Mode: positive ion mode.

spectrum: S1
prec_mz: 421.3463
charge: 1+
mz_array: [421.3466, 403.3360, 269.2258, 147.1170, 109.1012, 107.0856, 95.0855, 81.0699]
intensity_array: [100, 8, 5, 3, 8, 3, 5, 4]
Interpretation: Ion formula C30H45O+; adduct and structure open.
Annotated peaks: m/z 421.3466 C30H45O+ precursor; m/z 403.3360 C30H43+; m/z 269.2258 C20H29+; m/z 147.1170 C11H15+; m/z 109.1012 C8H13+; m/z 107.0856 C8H11+; m/z 95.0855 C7H11+; m/z 81.0699 C6H9+

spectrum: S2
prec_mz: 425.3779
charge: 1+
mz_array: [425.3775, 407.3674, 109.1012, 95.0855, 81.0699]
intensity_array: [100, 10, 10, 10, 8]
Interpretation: Ion formula C30H49O+; adduct and structure open.
Annotated peaks: m/z 425.3775 C30H49O+ precursor; m/z 407.3674 C30H47+; m/z 109.1012 C8H13+; m/z 95.0855 C7H11+; m/z 81.0699 C6H9+

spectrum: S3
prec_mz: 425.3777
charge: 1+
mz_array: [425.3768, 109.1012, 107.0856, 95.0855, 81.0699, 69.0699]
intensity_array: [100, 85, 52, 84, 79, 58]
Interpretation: Ion formula C30H49O+; adduct and structure open.
Annotated peaks: m/z 425.3768 C30H49O+ precursor; m/z 109.1012 C8H13+; m/z 107.0856 C8H11+; m/z 95.0855 C7H11+; m/z 81.0699 C6H9+; m/z 69.0699 C5H9+

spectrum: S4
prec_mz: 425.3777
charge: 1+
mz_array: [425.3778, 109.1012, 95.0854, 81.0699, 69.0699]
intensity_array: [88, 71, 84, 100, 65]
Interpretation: Ion formula C30H49O+; adduct and structure open.
Annotated peaks: m/z 425.3778 C30H49O+ precursor; m/z 109.1012 C8H13+; m/z 95.0854 C7H11+; m/z 81.0699 C6H9+; m/z 69.0699 C5H9+

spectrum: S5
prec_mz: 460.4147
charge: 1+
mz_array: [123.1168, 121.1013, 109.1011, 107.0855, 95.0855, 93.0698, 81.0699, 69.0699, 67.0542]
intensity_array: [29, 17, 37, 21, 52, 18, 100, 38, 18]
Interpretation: Ion formula C30H54NO2+; adduct and structure open.
Annotated peaks: m/z 123.1168 C9H15+; m/z 121.1013 C9H13+; m/z 109.1011 C8H13+; m/z 107.0855 C8H11+; m/z 95.0855 C7H11+; m/z 93.0698 C7H9+; m/z 81.0699 C6H9+; m/z 69.0699 C5H9+; m/z 67.0542 C5H7+

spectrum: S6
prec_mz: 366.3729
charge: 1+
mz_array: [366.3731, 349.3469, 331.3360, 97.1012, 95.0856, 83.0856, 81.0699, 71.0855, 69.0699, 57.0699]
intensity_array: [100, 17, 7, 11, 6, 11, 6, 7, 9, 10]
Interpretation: Ion formula C24H48NO+; adduct and structure open.
Annotated peaks: m/z 366.3731 C24H48NO+ precursor; m/z 349.3469 C24H45O+; m/z 331.3360 C24H43+; m/z 97.1012 C7H13+; m/z 95.0856 C7H11+; m/z 83.0856 C6H11+; m/z 81.0699 C6H9+; m/z 71.0855 C5H11+; m/z 69.0699 C5H9+; m/z 57.0699 C4H9+

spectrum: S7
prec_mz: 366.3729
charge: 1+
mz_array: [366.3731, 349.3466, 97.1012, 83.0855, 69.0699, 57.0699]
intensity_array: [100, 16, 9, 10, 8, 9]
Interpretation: Ion formula C24H48NO+; adduct and structure open.
Annotated peaks: m/z 366.3731 C24H48NO+ precursor; m/z 349.3466 C24H45O+; m/z 97.1012 C7H13+; m/z 83.0855 C6H11+; m/z 69.0699 C5H9+; m/z 57.0699 C4H9+

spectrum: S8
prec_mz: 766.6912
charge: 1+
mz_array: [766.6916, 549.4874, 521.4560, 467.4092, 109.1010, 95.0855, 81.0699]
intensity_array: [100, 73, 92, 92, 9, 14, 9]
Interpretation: Level 3: TG 44:1 | C47H88O6 | [M+NH4]+.
Annotated peaks: m/z 766.6916 C47H92NO6+ precursor; m/z 549.4874 C35H65O4+; m/z 521.4560 C33H61O4+; m/z 467.4092 C29H55O4+; m/z 109.1010 C8H13+; m/z 95.0855 C7H11+; m/z 81.0699 C6H9+

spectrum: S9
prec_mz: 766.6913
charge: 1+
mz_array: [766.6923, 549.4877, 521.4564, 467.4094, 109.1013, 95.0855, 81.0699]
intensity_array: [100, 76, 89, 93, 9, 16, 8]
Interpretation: Level 3: TG 44:1 | C47H88O6 | [M+NH4]+.
Annotated peaks: m/z 766.6923 C47H92NO6+ precursor; m/z 549.4877 C35H65O4+; m/z 521.4564 C33H61O4+; m/z 467.4094 C29H55O4+; m/z 109.1013 C8H13+; m/z 95.0855 C7H11+; m/z 81.0699 C6H9+

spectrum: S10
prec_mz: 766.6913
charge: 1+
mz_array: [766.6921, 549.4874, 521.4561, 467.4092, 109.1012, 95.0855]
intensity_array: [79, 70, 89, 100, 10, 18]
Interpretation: Level 3: TG 44:1 | C47H88O6 | [M+NH4]+.
Annotated peaks: m/z 766.6921 C47H92NO6+ precursor; m/z 549.4874 C35H65O4+; m/z 521.4561 C33H61O4+; m/z 467.4092 C29H55O4+; m/z 109.1012 C8H13+; m/z 95.0855 C7H11+

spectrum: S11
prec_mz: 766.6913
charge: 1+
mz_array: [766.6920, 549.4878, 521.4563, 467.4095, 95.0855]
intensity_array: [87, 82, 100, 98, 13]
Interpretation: Ion formula probably C47H92NO6+.
Annotated peaks: m/z 766.6920 C47H92NO6+ precursor; m/z 549.4878 C35H65O4+; m/z 521.4563 C33H61O4+; m/z 467.4095 C29H55O4+; m/z 95.0855 C7H11+

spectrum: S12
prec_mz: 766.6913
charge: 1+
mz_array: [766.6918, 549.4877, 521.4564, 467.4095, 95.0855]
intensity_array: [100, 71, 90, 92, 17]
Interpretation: Ion formula probably C47H92NO6+.
Annotated peaks: m/z 766.6918 C47H92NO6+ precursor; m/z 549.4877 C35H65O4+; m/z 521.4564 C33H61O4+; m/z 467.4095 C29H55O4+; m/z 95.0855 C7H11+

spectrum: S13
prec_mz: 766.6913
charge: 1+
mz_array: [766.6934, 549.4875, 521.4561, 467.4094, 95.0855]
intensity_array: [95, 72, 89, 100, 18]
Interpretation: Ion formula probably C47H92NO6+.
Annotated peaks: m/z 766.6934 C47H92NO6+ precursor; m/z 549.4875 C35H65O4+; m/z 521.4561 C33H61O4+; m/z 467.4094 C29H55O4+; m/z 95.0855 C7H11+

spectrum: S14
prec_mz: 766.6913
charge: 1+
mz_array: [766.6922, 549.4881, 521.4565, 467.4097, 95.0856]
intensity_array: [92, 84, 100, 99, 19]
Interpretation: C47H92NO6+; most likely C47H88O6 as [M+NH4]+. No structure assigned.
Annotated peaks: m/z 766.6922 C47H92NO6+ precursor; m/z 549.4881 C35H65O4+; m/z 521.4565 C33H61O4+; m/z 467.4097 C29H55O4+; m/z 95.0856 C7H11+

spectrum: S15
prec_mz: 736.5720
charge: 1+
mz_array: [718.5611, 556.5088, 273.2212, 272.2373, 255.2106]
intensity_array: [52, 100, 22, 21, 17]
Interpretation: C43H78NO8+; most likely C43H77NO8 as [M+H]+. No structure assigned.
Annotated peaks: m/z 718.5611 C43H76NO7+; m/z 556.5088 C37H66NO2+; m/z 273.2212 C19H29O+; m/z 272.2373 C19H30N+; m/z 255.2106 C19H27+

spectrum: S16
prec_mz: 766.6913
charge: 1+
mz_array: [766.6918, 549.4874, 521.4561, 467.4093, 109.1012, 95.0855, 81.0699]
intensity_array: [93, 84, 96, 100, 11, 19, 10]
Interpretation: [M+NH4]+ of TG 44:1, C47H88O6 (rule-based lipid annotation).
Annotated peaks: m/z 766.6918 C47H92NO6+ precursor; m/z 549.4874 C35H65O4+; m/z 521.4561 C33H61O4+; m/z 467.4093 C29H55O4+; m/z 109.1012 C8H13+; m/z 95.0855 C7H11+; m/z 81.0699 C6H9+

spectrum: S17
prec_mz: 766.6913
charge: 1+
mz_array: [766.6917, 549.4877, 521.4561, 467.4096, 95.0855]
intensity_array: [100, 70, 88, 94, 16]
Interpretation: Ion formula probably C47H92NO6+.
Annotated peaks: m/z 766.6917 C47H92NO6+ precursor; m/z 549.4877 C35H65O4+; m/z 521.4561 C33H61O4+; m/z 467.4096 C29H55O4+; m/z 95.0855 C7H11+

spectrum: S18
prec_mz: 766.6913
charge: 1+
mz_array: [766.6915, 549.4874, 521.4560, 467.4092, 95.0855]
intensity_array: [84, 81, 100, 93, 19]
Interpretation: Ion formula probably C47H92NO6+.
Annotated peaks: m/z 766.6915 C47H92NO6+ precursor; m/z 549.4874 C35H65O4+; m/z 521.4560 C33H61O4+; m/z 467.4092 C29H55O4+; m/z 95.0855 C7H11+
